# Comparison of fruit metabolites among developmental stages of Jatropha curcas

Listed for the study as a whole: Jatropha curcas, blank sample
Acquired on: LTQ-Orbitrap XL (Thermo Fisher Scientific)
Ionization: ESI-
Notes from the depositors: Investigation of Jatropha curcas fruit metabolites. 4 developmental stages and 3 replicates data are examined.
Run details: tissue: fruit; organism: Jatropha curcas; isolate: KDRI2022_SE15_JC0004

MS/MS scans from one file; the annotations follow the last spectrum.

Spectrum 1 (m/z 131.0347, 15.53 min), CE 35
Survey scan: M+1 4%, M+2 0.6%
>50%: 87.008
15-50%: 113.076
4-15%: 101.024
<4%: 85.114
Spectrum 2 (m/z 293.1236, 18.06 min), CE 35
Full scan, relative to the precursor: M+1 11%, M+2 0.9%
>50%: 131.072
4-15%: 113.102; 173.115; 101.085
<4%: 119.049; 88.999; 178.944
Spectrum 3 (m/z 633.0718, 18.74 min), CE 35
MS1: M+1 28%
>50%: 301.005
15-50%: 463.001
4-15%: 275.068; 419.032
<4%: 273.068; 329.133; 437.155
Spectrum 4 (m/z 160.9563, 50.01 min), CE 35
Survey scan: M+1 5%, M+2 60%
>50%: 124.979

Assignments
1 (131.0347): Composition C5H7O4-; not identified further.
Structure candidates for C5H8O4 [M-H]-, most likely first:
4-hydroxy-2-oxopentanoate, CC(O)CC(=O)C(=O)O (0.18)
1,3-dihydroxycyclobutane-1-carboxylic acid, O=C(O)C1(O)CC(O)C1 (0.07)
2,4-dihydroxypent-2-enoic acid, CC(O)C=C(O)C(=O)O (0.06)
not listed (0.69)
2 (293.1236): Composition C12H21O8-; not identified further.
3 (633.0718): Corilagin, O=C(OC1OC2COC(=O)c3cc(O)c(O)c(O)c3-c3c(cc(O)c(O)c3O)C(=O)OC(C2O)C1O)c1cc(O)c(O)c(O)c1 or a close isomer (C27H22O18, [M-H]-).
Structure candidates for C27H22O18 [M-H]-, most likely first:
Corilagin, O=C(OC1OC2COC(=O)c3cc(O)c(O)c(O)c3-c3c(cc(O)c(O)c3O)C(=O)OC(C2O)C1O)c1cc(O)c(O)c(O)c1 (0.44)
Strictinin, O=C(OC1OC2COC(=O)c3cc(O)c(O)c(O)c3-c3c(cc(O)c(O)c3O)C(=O)OC2C(O)C1O)c1cc(O)c(O)c(O)c1 (0.07)
not listed (0.49)
4 (160.9563): Composition C6H3Cl2O-; not identified further. Possibly formed in the source.
